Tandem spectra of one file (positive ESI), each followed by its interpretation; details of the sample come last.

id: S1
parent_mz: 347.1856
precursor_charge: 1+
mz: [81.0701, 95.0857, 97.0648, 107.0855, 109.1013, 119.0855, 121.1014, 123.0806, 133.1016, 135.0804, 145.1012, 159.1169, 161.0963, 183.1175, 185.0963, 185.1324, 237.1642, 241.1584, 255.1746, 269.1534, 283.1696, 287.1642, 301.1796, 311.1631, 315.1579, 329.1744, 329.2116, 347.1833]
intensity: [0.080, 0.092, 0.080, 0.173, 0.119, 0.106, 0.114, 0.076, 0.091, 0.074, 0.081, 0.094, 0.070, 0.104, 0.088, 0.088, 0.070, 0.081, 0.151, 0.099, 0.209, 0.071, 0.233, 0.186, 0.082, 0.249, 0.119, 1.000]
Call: No annotation. RT 9.2 min.

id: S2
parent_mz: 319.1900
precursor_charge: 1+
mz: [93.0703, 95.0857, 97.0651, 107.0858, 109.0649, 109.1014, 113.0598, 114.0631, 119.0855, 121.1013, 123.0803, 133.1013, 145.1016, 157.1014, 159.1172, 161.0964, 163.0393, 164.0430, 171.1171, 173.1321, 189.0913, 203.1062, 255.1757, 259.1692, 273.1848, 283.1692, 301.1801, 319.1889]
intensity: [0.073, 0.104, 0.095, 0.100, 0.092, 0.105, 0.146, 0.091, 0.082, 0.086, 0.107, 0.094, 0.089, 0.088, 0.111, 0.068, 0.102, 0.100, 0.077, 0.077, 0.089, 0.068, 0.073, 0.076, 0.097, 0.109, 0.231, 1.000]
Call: Ion formula C19H27O4+; adduct and structure open. RT 9.2 min.
Peak formulas, by exact mass: 319.1889 = C19H27O4+ (precursor); 301.1801 = C19H25O3+ (loss of H2O); 283.1692 = C19H23O2+ (loss of 2 H2O); 273.1848 = C18H25O2+ (loss of CH2O2); 259.1692 = C17H23O2+ (loss of C2H4O2); 203.1062 = C13H15O2+; 189.0913 = C12H13O2+; 173.1321 = C13H17+; 171.1171 = C13H15+; 163.0393 = C9H7O3+; 161.0964 = C11H13O+; 159.1172 = C12H15+; 157.1014 = C12H13+; 145.1016 = C11H13+; 133.1013 = C10H13+; 119.0855 = C9H11+; 113.0598 = C6H9O2+; 109.1014 = C8H13+; 109.0649 = C7H9O+; 107.0858 = C8H11+; 97.0651 = C6H9O+; 95.0857 = C7H11+; 93.0703 = C7H9+

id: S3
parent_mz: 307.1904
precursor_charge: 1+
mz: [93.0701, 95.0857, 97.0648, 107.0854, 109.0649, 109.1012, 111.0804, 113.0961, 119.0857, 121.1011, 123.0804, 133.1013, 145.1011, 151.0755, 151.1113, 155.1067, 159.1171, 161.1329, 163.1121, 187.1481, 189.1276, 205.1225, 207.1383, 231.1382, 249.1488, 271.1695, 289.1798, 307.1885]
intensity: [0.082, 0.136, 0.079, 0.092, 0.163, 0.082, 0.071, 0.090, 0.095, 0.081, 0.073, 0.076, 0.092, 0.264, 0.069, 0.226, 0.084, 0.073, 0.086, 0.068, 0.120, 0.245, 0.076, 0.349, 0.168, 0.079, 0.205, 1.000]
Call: Unassigned. RT 9.2 min.

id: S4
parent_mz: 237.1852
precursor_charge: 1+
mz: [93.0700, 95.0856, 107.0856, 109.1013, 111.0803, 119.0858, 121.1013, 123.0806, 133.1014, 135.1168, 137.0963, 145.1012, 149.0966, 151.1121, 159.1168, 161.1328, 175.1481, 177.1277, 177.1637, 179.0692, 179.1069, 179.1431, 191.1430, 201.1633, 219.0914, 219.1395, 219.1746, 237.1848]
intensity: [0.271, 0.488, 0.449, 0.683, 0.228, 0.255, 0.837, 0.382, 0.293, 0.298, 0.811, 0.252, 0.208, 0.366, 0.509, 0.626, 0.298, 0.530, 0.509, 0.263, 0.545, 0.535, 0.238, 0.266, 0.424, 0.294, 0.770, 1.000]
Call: Ion formula C15H25O2+; adduct and structure open. Class: Prenol lipids. RT 9.3 min.
Peak formulas, by exact mass: 237.1848 = C15H25O2+ (precursor); 219.1746 = C15H23O+ (loss of H2O); 201.1633 = C15H21+ (loss of 2 H2O); 191.1430 = C13H19O+ (loss of C2H6O); 179.1431 = C12H19O+ (loss of C3H6O); 179.1069 = C11H15O2+ (loss of C4H10); 177.1637 = C13H21+ (loss of C2H4O2); 177.1277 = C12H17O+ (loss of C3H8O); 175.1481 = C13H19+ (loss of C2H6O2); 161.1328 = C12H17+ (loss of C3H8O2); 159.1168 = C12H15+ (loss of C3H10O2); 151.1121 = C10H15O+ (loss of C5H10O); 149.0966 = C10H13O+ (loss of C5H12O); 137.0963 = C9H13O+; 135.1168 = C10H15+; 133.1014 = C10H13+; 119.0858 = C9H11+; 111.0803 = C7H11O+; 109.1013 = C8H13+; 107.0856 = C8H11+; 95.0856 = C7H11+; 93.0700 = C7H9+

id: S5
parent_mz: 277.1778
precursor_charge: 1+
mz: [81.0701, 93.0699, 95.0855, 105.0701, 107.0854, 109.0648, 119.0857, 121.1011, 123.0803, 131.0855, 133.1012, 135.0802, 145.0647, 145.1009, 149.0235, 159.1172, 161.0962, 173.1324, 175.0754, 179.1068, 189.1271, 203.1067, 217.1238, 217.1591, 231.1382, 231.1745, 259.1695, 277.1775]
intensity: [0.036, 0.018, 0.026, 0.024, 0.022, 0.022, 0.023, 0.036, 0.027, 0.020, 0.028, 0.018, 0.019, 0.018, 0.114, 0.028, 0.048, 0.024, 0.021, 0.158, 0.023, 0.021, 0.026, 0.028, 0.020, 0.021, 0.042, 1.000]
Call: Ion formula C15H26NaO3+; adduct and structure open. This ion alone may not settle the call. RT 9.3 min.
Peak formulas, by exact mass: 277.1775 = C15H26NaO3+ (precursor); 217.1591 = C15H21O+ (loss of H5NaO2); 189.1271 = C13H17O+ (loss of C2H9NaO2); 179.1068 = C11H15O2+ (loss of C4H11NaO); 173.1324 = C13H17+; 159.1172 = C12H15+; 145.1009 = C11H13+; 135.0802 = C9H11O+; 133.1012 = C10H13+; 131.0855 = C10H11+; 119.0857 = C9H11+; 109.0648 = C7H9O+; 107.0854 = C8H11+; 105.0701 = C8H9+; 95.0855 = C7H11+; 93.0699 = C7H9+; 81.0701 = C6H9+

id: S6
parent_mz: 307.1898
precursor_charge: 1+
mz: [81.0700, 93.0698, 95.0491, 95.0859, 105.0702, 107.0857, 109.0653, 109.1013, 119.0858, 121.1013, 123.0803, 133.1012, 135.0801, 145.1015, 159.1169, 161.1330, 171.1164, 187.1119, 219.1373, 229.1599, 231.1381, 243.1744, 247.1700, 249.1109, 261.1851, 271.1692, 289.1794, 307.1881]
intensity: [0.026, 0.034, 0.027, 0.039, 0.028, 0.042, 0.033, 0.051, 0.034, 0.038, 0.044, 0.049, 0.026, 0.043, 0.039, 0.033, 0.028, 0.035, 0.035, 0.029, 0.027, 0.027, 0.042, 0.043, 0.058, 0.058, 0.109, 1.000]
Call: No confident match or formula. RT 9.3 min.

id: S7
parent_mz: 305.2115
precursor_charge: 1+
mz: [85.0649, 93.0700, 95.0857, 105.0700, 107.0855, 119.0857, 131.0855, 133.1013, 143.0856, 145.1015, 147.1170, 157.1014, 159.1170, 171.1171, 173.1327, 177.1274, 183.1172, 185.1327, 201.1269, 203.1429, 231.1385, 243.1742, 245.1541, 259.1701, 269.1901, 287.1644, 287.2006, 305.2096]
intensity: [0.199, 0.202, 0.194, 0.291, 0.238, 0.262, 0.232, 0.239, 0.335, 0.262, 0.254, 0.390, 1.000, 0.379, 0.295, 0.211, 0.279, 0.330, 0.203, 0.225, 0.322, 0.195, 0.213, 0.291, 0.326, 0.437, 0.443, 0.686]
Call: Ion formula C19H29O3+; adduct and structure open. RT 9.3 min.
Peak formulas, by exact mass: 305.2096 = C19H29O3+ (precursor); 287.2006 = C19H27O2+ (loss of H2O); 269.1901 = C19H25O+ (loss of 2 H2O); 259.1701 = C17H23O2+ (loss of C2H6O); 245.1541 = C16H21O2+ (loss of C3H8O); 243.1742 = C17H23O+ (loss of C2H6O2); 231.1385 = C15H19O2+ (loss of C4H10O); 203.1429 = C14H19O+; 201.1269 = C14H17O+; 185.1327 = C14H17+; 177.1274 = C12H17O+; 173.1327 = C13H17+; 171.1171 = C13H15+; 159.1170 = C12H15+; 157.1014 = C12H13+; 147.1170 = C11H15+; 145.1015 = C11H13+; 143.0856 = C11H11+; 133.1013 = C10H13+; 131.0855 = C10H11+; 119.0857 = C9H11+; 107.0855 = C8H11+; 105.0700 = C8H9+; 95.0857 = C7H11+; 93.0700 = C7H9+; 85.0649 = C5H9O+

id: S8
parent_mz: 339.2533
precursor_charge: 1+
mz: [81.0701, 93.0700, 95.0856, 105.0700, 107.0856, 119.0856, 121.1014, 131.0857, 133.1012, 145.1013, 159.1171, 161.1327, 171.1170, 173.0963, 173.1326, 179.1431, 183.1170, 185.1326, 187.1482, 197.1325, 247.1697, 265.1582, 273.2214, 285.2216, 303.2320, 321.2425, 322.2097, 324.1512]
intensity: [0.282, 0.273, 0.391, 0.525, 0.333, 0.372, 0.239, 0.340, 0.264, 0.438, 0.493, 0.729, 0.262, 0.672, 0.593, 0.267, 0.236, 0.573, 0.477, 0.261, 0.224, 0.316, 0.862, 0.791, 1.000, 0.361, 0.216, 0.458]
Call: Ion formula C20H35O4+; adduct and structure open. RT 9.3 min.
Peak formulas, by exact mass: 321.2425 = C20H33O3+ (loss of H2O); 303.2320 = C20H31O2+ (loss of 2 H2O); 285.2216 = C20H29O+ (loss of 3 H2O); 273.2214 = C19H29O+ (loss of CH6O3); 185.1326 = C14H17+; 183.1170 = C14H15+; 179.1431 = C12H19O+; 173.1326 = C13H17+; 173.0963 = C12H13O+; 171.1170 = C13H15+; 161.1327 = C12H17+; 159.1171 = C12H15+; 145.1013 = C11H13+; 133.1012 = C10H13+; 131.0857 = C10H11+; 119.0856 = C9H11+; 107.0856 = C8H11+; 105.0700 = C8H9+; 95.0856 = C7H11+; 93.0700 = C7H9+; 81.0701 = C6H9+

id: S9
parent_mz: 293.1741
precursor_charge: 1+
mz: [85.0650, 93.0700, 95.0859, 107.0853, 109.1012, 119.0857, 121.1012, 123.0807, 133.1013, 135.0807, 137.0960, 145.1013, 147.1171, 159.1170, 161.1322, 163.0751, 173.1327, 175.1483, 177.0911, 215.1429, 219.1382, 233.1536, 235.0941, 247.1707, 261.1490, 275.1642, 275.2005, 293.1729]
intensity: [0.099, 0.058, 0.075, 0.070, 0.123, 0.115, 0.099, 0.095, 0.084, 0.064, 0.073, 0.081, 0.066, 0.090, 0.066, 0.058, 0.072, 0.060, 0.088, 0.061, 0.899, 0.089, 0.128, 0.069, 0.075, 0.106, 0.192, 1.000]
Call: Unassigned. RT 9.3 min.

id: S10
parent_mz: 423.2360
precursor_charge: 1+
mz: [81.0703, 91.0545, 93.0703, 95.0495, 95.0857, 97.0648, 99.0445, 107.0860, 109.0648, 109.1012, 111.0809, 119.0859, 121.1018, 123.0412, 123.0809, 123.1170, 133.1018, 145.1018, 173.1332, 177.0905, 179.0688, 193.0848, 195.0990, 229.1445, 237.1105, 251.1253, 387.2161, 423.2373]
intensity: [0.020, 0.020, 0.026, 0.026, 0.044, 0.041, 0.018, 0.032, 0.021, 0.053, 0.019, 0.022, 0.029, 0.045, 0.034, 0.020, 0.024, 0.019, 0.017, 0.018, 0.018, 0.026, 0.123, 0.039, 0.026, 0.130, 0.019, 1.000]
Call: Ion C21H36NaO7+, likely [M+Na]+ of C21H36O7; structure open. RT 9.4 min.
Peak formulas, by exact mass: 423.2373 = C21H36NaO7+ (precursor); 251.1253 = C12H20NaO4+; 237.1105 = C11H18NaO4+; 229.1445 = C12H21O4+; 195.0990 = C9H16NaO3+; 179.0688 = C8H12NaO3+; 177.0905 = C11H13O2+; 173.1332 = C13H17+; 145.1018 = C11H13+; 133.1018 = C10H13+; 123.1170 = C9H15+; 123.0412 = C5H8NaO2+; 119.0859 = C9H11+; 111.0809 = C7H11O+; 109.1012 = C8H13+; 109.0648 = C7H9O+; 107.0860 = C8H11+; 99.0445 = C5H7O2+; 97.0648 = C6H9O+; 95.0857 = C7H11+; 95.0495 = C6H7O+; 93.0703 = C7H9+; 91.0545 = C7H7+; 81.0703 = C6H9+

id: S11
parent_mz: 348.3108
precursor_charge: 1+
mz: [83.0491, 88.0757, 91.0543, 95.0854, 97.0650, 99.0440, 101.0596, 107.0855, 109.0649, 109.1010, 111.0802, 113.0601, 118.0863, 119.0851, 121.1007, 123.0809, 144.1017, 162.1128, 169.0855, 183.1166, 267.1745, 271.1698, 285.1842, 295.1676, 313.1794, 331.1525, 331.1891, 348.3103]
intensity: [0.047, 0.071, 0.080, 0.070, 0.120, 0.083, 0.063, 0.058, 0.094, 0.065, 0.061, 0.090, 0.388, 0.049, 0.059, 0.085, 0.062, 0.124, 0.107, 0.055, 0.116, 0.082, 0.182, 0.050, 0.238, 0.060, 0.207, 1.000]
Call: Ion C19H42NO4+, likely [M+H]+ of C19H41NO4; structure open. RT 9.4 min.
Peak formulas, by exact mass: 348.3103 = C19H42NO4+ (precursor); 162.1128 = C7H16NO3+; 144.1017 = C7H14NO2+; 119.0851 = C9H11+; 118.0863 = C5H12NO2+; 113.0601 = C6H9O2+; 111.0802 = C7H11O+; 109.1010 = C8H13+; 109.0649 = C7H9O+; 107.0855 = C8H11+; 101.0596 = C5H9O2+; 99.0440 = C5H7O2+; 97.0650 = C6H9O+; 95.0854 = C7H11+; 91.0543 = C7H7+; 88.0757 = C4H10NO+; 83.0491 = C5H7O+
Ranked candidates for C19H41NO4 [M+H]+: 1-[bis(2-hydroxyethyl)amino]-3-dodecoxypropan-2-ol, CCCCCCCCCCCCOCC(O)CN(CCO)CCO, p=0.22; none of these, p=0.78

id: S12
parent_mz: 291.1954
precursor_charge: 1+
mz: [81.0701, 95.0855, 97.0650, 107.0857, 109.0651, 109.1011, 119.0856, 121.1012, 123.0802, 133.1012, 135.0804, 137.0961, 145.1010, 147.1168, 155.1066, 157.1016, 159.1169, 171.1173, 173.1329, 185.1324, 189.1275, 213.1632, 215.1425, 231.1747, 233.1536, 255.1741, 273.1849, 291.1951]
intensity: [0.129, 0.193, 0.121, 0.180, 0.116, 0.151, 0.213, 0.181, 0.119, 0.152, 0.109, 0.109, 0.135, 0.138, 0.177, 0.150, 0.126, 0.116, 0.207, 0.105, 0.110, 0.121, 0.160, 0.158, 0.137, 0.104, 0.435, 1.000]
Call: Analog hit: Damsin | C=C1C(=O)OC2C1CCC(C)C1CCC(=O)C12C | [M+H]+ | delta +42.0470 | +C3H6. 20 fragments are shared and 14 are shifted. Ion C18H27O3+, neutral C18H26O3. The scaffold is a hypothesis. RT 9.5 min.
Peak formulas, by exact mass: 291.1951 = C18H27O3+ (precursor); 273.1849 = C18H25O2+ (loss of H2O); 255.1741 = C18H23O+ (loss of 2 H2O); 233.1536 = C15H21O2+ (loss of C3H6O); 231.1747 = C16H23O+ (loss of C2H4O2); 215.1425 = C15H19O+ (loss of C3H8O2); 213.1632 = C16H21+ (loss of C2H6O3); 189.1275 = C13H17O+; 185.1324 = C14H17+; 173.1329 = C13H17+; 171.1173 = C13H15+; 159.1169 = C12H15+; 157.1016 = C12H13+; 147.1168 = C11H15+; 145.1010 = C11H13+; 137.0961 = C9H13O+; 135.0804 = C9H11O+; 133.1012 = C10H13+; 119.0856 = C9H11+; 109.1011 = C8H13+; 109.0651 = C7H9O+; 107.0857 = C8H11+; 97.0650 = C6H9O+; 95.0855 = C7H11+; 81.0701 = C6H9+

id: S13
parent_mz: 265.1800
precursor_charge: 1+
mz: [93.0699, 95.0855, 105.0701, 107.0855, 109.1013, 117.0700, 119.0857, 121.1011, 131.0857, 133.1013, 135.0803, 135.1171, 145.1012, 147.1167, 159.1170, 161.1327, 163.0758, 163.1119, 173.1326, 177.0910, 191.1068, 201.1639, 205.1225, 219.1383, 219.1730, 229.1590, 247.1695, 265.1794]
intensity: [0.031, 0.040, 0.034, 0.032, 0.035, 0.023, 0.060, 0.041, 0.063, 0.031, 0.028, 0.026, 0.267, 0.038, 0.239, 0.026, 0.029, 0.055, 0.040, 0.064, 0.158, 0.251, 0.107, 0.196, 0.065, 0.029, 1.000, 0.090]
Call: Ion C16H25O3+, likely [M+H]+ of C16H24O3; structure open. RT 9.5 min.
Peak formulas, by exact mass: 265.1794 = C16H25O3+ (precursor); 247.1695 = C16H23O2+ (loss of H2O); 219.1383 = C14H19O2+ (loss of C2H6O); 205.1225 = C13H17O2+ (loss of C3H8O); 201.1639 = C15H21+ (loss of CH2O2 + H2O); 191.1068 = C12H15O2+ (loss of C4H10O); 177.0910 = C11H13O2+ (loss of C5H12O); 163.1119 = C11H15O+; 159.1170 = C12H15+; 145.1012 = C11H13+; 131.0857 = C10H11+; 119.0857 = C9H11+

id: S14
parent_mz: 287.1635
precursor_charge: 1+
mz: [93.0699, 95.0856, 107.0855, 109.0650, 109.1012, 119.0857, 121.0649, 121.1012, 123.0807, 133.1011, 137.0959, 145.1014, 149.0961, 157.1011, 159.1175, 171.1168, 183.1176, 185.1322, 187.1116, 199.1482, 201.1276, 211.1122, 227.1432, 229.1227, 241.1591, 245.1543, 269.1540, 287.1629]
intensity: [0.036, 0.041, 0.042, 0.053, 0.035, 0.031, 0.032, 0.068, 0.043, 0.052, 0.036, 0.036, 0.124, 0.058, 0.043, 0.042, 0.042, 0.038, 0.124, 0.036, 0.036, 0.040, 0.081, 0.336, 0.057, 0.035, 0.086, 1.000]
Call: Ion formula C18H23O3+; adduct and structure open. RT 9.5 min.
Peak formulas, by exact mass: 287.1629 = C18H23O3+ (precursor); 269.1540 = C18H21O2+ (loss of H2O); 245.1543 = C16H21O2+ (loss of C2H2O); 241.1591 = C17H21O+ (loss of CH2O2); 229.1227 = C15H17O2+ (loss of C3H6O); 227.1432 = C16H19O+ (loss of C2H4O2); 211.1122 = C15H15O+ (loss of C3H8O2); 201.1276 = C14H17O+ (loss of C4H6O2); 199.1482 = C15H19+ (loss of C3H4O3); 187.1116 = C13H15O+; 185.1322 = C14H17+; 183.1176 = C14H15+; 171.1168 = C13H15+; 159.1175 = C12H15+; 157.1011 = C12H13+; 149.0961 = C10H13O+; 145.1014 = C11H13+; 137.0959 = C9H13O+; 133.1011 = C10H13+; 121.0649 = C8H9O+; 119.0857 = C9H11+; 109.1012 = C8H13+; 109.0650 = C7H9O+; 107.0855 = C8H11+; 95.0856 = C7H11+; 93.0699 = C7H9+

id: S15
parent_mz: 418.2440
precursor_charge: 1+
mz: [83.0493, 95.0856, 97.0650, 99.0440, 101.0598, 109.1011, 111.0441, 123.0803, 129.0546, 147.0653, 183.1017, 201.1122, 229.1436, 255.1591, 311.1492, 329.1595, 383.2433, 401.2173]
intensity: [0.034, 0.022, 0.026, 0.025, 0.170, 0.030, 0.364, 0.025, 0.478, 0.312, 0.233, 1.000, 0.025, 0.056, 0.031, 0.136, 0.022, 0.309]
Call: Ion formula C20H36NO8+; adduct and structure open. RT 9.5 min.
Peak formulas, by exact mass: 401.2173 = C20H33O8+ (loss of NH3); 329.1595 = C16H25O7+ (loss of C4H11NO); 255.1591 = C14H23O4+; 201.1122 = C10H17O4+; 183.1017 = C10H15O3+; 147.0653 = C6H11O4+; 129.0546 = C6H9O3+; 111.0441 = C6H7O2+; 101.0598 = C5H9O2+

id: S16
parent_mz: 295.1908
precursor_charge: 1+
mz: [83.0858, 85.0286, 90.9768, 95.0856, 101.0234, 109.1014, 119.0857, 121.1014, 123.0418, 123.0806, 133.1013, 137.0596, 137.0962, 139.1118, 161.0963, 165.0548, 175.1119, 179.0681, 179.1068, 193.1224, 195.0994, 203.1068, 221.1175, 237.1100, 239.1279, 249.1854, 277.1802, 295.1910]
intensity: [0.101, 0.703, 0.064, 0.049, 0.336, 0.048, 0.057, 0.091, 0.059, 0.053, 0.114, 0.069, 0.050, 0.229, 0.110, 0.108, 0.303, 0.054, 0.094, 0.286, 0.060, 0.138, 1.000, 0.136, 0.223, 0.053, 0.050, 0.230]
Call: Ion C17H27O4+, likely [M+H]+ of C17H26O4; structure open. RT 9.6 min.
Peak formulas, by exact mass: 295.1910 = C17H27O4+ (precursor); 277.1802 = C17H25O3+ (loss of H2O); 249.1854 = C16H25O2+ (loss of CH2O2); 239.1279 = C13H19O4+ (loss of C4H8); 221.1175 = C13H17O3+ (loss of C4H10O); 193.1224 = C12H17O2+; 179.1068 = C11H15O2+; 175.1119 = C12H15O+; 165.0548 = C9H9O3+; 161.0963 = C11H13O+; 139.1118 = C9H15O+; 137.0962 = C9H13O+; 137.0596 = C8H9O2+; 133.1013 = C10H13+; 119.0857 = C9H11+; 109.1014 = C8H13+; 101.0234 = C4H5O3+; 95.0856 = C7H11+; 85.0286 = C4H5O2+; 83.0858 = C6H11+

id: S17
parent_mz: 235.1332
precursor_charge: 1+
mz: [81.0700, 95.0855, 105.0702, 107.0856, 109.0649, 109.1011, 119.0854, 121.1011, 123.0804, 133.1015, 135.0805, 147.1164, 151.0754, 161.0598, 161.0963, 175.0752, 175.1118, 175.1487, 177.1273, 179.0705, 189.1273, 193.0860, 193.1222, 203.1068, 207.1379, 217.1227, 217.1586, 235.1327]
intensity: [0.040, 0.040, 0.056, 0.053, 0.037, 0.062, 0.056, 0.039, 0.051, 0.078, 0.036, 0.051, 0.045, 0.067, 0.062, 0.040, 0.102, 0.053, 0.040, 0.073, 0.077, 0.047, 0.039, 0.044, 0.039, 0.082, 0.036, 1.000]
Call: Level 3: related to the [M+H]+ ion of Eremofortin B, C=C(C)C1CC2(C)C(=CC1=O)C1OC1C(O)C2C, with -CH2 (-14.0157 Da). 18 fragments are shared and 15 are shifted. Ion C14H19O3+, neutral C14H18O3. The link is tentative. RT 9.6 min.
Peak formulas, by exact mass: 235.1327 = C14H19O3+ (precursor); 217.1227 = C14H17O2+ (loss of H2O); 207.1379 = C13H19O2+ (loss of CO); 193.0860 = C11H13O3+ (loss of C3H6); 189.1273 = C13H17O+ (loss of CH2O2); 179.0705 = C10H11O3+ (loss of C4H8); 177.1273 = C12H17O+ (loss of C2H2O2); 175.1118 = C12H15O+ (loss of C2H4O2); 175.0752 = C11H11O2+ (loss of C3H8O); 161.0963 = C11H13O+ (loss of C3H6O2); 151.0754 = C9H11O2+ (loss of C5H8O); 147.1164 = C11H15+ (loss of C3H4O3); 135.0805 = C9H11O+; 133.1015 = C10H13+; 119.0854 = C9H11+; 109.0649 = C7H9O+; 107.0856 = C8H11+; 105.0702 = C8H9+; 95.0855 = C7H11+; 81.0700 = C6H9+

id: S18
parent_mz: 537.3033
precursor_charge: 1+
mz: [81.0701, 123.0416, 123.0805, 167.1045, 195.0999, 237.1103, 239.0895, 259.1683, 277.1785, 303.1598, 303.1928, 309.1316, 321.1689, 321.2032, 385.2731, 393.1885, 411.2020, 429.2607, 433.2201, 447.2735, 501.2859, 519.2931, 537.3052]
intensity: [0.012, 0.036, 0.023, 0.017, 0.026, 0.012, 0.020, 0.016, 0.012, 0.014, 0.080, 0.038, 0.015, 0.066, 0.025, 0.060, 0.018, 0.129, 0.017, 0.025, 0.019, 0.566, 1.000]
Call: Ion C27H46NaO9+, likely [M+Na]+ of C27H46O9; structure open. RT 9.7 min.
Peak formulas, by exact mass: 537.3052 = C27H46NaO9+ (precursor); 519.2931 = C27H44NaO8+ (loss of H2O); 429.2607 = C24H38NaO5+; 393.1885 = C19H30NaO7+; 385.2731 = C25H37O3+; 321.2032 = C17H30NaO4+; 309.1316 = C14H22NaO6+; 303.1928 = C17H28NaO3+; 195.0999 = C9H16NaO3+; 123.0416 = C5H8NaO2+

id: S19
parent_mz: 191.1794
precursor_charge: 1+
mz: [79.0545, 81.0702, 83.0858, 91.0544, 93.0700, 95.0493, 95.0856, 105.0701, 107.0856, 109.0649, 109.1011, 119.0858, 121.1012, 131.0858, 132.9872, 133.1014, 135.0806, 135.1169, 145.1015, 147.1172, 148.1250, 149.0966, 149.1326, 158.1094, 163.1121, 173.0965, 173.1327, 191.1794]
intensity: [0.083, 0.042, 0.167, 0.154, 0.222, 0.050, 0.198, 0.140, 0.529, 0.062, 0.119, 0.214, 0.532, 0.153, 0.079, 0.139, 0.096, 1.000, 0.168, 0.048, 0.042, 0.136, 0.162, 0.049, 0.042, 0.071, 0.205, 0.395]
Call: Ion formula C14H23+; adduct and structure open. RT 9.7 min.
Peak formulas, by exact mass: 191.1794 = C14H23+ (precursor); 149.1326 = C11H17+ (loss of C3H6); 147.1172 = C11H15+ (loss of C3H8); 135.1169 = C10H15+ (loss of C4H8); 133.1014 = C10H13+ (loss of C4H10); 119.0858 = C9H11+ (loss of C5H12); 109.1011 = C8H13+ (loss of C6H10); 107.0856 = C8H11+ (loss of C6H12); 105.0701 = C8H9+ (loss of C6H14); 95.0856 = C7H11+ (loss of C7H12); 93.0700 = C7H9+ (loss of C7H14); 91.0544 = C7H7+; 83.0858 = C6H11+; 81.0702 = C6H9+; 79.0545 = C6H7+

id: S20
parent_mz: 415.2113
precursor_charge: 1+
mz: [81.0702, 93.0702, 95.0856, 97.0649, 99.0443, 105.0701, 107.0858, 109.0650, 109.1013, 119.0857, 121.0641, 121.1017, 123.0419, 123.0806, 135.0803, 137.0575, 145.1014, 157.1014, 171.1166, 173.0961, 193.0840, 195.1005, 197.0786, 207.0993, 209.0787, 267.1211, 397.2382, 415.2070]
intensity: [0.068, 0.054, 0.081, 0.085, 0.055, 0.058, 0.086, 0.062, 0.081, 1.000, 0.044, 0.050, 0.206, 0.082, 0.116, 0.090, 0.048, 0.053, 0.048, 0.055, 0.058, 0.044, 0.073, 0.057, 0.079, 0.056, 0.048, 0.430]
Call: Ion formula C24H31O6+; adduct and structure open. RT 9.7 min.
Peak formulas, by exact mass: 415.2070 = C24H31O6+ (precursor); 173.0961 = C12H13O+; 171.1166 = C13H15+; 157.1014 = C12H13+; 145.1014 = C11H13+; 135.0803 = C9H11O+; 121.0641 = C8H9O+; 119.0857 = C9H11+; 109.1013 = C8H13+; 109.0650 = C7H9O+; 107.0858 = C8H11+; 105.0701 = C8H9+; 99.0443 = C5H7O2+; 97.0649 = C6H9O+; 95.0856 = C7H11+; 93.0702 = C7H9+; 81.0702 = C6H9+
Ranked candidates for C24H32O7 [M+H-H2O]+: COCC(Cc1ccc(OC)c(OC)c1)C(COC)Cc1cc(OC)c2c(c1)OCO2, p=0.15; none of these, p=0.85

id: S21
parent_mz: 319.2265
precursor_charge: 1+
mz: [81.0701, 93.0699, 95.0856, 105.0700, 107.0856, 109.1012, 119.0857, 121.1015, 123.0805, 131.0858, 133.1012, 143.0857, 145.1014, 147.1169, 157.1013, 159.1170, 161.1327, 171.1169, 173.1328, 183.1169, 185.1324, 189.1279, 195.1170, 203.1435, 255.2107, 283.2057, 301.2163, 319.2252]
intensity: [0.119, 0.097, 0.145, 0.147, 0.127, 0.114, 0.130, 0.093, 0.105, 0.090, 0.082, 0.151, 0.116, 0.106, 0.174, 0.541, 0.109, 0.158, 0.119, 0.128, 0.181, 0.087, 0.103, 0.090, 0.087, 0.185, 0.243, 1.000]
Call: Ion formula C20H31O3+; adduct and structure open. RT 9.8 min.
Peak formulas, by exact mass: 319.2252 = C20H31O3+ (precursor); 301.2163 = C20H29O2+ (loss of H2O); 283.2057 = C20H27O+ (loss of 2 H2O); 255.2107 = C19H27+ (loss of CH2O2 + H2O); 203.1435 = C14H19O+; 189.1279 = C13H17O+; 185.1324 = C14H17+; 173.1328 = C13H17+; 171.1169 = C13H15+; 161.1327 = C12H17+; 159.1170 = C12H15+; 157.1013 = C12H13+; 147.1169 = C11H15+; 145.1014 = C11H13+; 143.0857 = C11H11+; 133.1012 = C10H13+; 131.0858 = C10H11+; 119.0857 = C9H11+; 109.1012 = C8H13+; 107.0856 = C8H11+; 105.0700 = C8H9+; 95.0856 = C7H11+; 93.0699 = C7H9+; 81.0701 = C6H9+

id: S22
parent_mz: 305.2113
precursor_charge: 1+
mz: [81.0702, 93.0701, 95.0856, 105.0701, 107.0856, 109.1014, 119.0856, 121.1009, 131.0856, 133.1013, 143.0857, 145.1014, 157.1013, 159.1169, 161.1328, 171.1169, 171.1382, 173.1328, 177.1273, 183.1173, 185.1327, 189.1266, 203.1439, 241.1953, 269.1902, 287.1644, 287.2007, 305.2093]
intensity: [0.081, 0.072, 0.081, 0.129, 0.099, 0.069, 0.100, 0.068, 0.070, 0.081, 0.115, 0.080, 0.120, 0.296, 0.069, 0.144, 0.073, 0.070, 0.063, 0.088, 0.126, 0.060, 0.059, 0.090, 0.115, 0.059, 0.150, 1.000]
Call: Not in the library, but it fragments like Damsin (C=C1C(=O)OC2C1CCC(C)C1CCC(=O)C12C) offset by +56.0626 = +C4H8. 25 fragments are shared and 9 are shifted. Ion C19H29O3+, neutral C19H28O3. Treat the relationship as a lead only. RT 9.9 min.
Peak formulas, by exact mass: 305.2093 = C19H29O3+ (precursor); 287.2007 = C19H27O2+ (loss of H2O); 269.1902 = C19H25O+ (loss of 2 H2O); 241.1953 = C18H25+ (loss of CH2O2 + H2O); 203.1439 = C14H19O+; 189.1266 = C13H17O+; 185.1327 = C14H17+; 177.1273 = C12H17O+; 173.1328 = C13H17+; 171.1169 = C13H15+; 161.1328 = C12H17+; 159.1169 = C12H15+; 157.1013 = C12H13+; 145.1014 = C11H13+; 143.0857 = C11H11+; 133.1013 = C10H13+; 131.0856 = C10H11+; 119.0856 = C9H11+; 107.0856 = C8H11+; 105.0701 = C8H9+; 95.0856 = C7H11+; 93.0701 = C7H9+; 81.0702 = C6H9+

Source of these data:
Source given for the study: environmental samples
Mass spectrometer: Q Exactive
Preparation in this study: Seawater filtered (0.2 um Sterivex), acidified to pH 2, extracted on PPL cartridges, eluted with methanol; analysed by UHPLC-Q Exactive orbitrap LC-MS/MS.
Run details: setting: dark incubation experiment; extract: PPL solid-phase extraction, methanol eluate; material: seawater dissolved organic matter extract
Project: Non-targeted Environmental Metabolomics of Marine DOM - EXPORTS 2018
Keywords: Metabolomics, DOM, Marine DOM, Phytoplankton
